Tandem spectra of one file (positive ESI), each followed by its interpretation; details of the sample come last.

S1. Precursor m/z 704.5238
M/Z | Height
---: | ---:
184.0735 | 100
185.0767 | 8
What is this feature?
Lipid PC 30:1 (C38H74NO8P, [M+H]+); chains and positions are not fixed. Confidence 0.98.
Peak formulas, by exact mass: 184.0735: C5H15NO4P+

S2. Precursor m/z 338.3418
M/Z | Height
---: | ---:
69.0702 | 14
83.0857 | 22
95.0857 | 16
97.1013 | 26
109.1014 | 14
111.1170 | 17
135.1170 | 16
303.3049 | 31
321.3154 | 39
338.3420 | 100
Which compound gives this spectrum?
FA 22:1 amide, C22H43NO, [M+H]+ (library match). Belongs to fatty acid amide.
Peak formulas, by exact mass: 338.3420: C22H44NO+ (precursor); 321.3154: C22H41O+ (NH3 lost); 303.3049: C22H39+ (H2O + NH3 lost); 135.1170: C10H15+; 111.1170: C8H15+; 109.1014: C8H13+; 97.1013: C7H13+; 95.0857: C7H11+; 83.0857: C6H11+; 69.0702: C5H9+

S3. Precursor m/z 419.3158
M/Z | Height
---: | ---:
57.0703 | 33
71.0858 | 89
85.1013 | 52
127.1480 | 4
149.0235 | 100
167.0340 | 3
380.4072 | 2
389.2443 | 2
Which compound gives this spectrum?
Level 4: C26H43O4+.
Peak formulas, by exact mass: 149.0235: C8H5O3+; 85.1013: C6H13+; 71.0858: C5H11+; 57.0703: C4H9+

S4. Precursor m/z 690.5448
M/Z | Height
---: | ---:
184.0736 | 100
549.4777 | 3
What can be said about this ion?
ether phosphatidylcholine; PC O-30:1; C38H76NO7P; [M+H]+.
Peak formulas, by exact mass: 184.0736: C5H15NO4P+

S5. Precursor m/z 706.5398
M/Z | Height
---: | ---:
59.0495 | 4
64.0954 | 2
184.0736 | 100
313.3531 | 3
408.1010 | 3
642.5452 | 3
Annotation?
Fragments are those of a phosphatidylcholine. Mass fits PC 30:0, C38H76NO8P, as [M+H]+.
Peak formulas, by exact mass: 184.0736: C5H15NO4P+

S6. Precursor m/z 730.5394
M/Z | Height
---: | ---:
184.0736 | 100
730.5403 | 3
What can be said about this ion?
The ion is C40H77NO8P+. Likely class: Glycerophospholipids. Confidence 0.91.
Peak formulas, by exact mass: 730.5403: C40H77NO8P+ (precursor); 184.0736: C5H15NO4P+

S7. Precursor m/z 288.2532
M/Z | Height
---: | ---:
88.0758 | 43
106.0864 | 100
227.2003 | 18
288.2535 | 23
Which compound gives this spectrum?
Lauryl diethanolamide, C16H33NO3, [M+H]+, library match (level 2). SMILES CCCCCCCCCCCC(=O)N(CCO)CCO Chain, branch and double-bond positions are not determined. Class: Lipids and lipid-like molecules > Fatty Acyls.
Peak formulas, by exact mass: 288.2535: C16H34NO3+ (precursor); 227.2003: C14H27O2+ (C2H7NO lost); 106.0864: C4H12NO2+; 88.0758: C4H10NO+

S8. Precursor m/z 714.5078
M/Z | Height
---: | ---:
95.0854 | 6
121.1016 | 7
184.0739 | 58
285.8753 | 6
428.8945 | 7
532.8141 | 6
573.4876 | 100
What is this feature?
The ion is C39H73NO8P+. Likely class: Glycerophospholipids. Confidence 1.00.
Peak formulas, by exact mass: 573.4876: C37H65O4+; 184.0739: C5H15NO4P+; 121.1016: C9H13+; 95.0854: C7H11+

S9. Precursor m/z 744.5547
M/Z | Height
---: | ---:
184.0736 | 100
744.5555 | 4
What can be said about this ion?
C41H79NO8P+; most likely C41H78NO8P as [M+H]+. No structure assigned. Likely class: Glycerophospholipids. Confidence 0.91.
Peak formulas, by exact mass: 744.5555: C41H79NO8P+ (precursor); 184.0736: C5H15NO4P+

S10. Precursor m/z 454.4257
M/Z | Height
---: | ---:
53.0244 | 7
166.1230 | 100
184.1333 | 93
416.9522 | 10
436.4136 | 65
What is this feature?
The ion is C28H56NO3+. Confidence 0.98.
Peak formulas, by exact mass: 184.1333: C10H18NO2+; 166.1230: C10H16NO+

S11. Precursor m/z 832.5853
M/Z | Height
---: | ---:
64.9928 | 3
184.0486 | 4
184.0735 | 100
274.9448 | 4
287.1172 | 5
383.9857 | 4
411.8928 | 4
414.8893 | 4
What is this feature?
Level 3: PC 40:7 | C48H82NO8P | [M+H]+.
Peak formulas, by exact mass: 184.0735: C5H15NO4P+

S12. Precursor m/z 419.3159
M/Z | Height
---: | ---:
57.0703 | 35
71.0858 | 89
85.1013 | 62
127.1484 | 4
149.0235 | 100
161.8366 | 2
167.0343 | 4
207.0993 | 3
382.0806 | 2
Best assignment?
Formula only (level 4): ion C26H43O4+; adduct uncertain.
Peak formulas, by exact mass: 167.0343: C8H7O4+; 149.0235: C8H5O3+; 127.1484: C9H19+; 85.1013: C6H13+; 71.0858: C5H11+; 57.0703: C4H9+

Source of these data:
Source: Homo sapiens
MS platform: Thermo Q Exactive Orbitrap
Study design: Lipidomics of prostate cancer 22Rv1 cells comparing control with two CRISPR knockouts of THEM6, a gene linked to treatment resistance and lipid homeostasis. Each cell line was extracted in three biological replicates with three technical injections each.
Material: prostate cancer cells
Genotype: THEM6 knockout 2 (CRISPR)
Strain: 22Rv1
Extract: butanol-methanol 1:1
Sample metadata: condition: 22rv1_T6_KO2
Data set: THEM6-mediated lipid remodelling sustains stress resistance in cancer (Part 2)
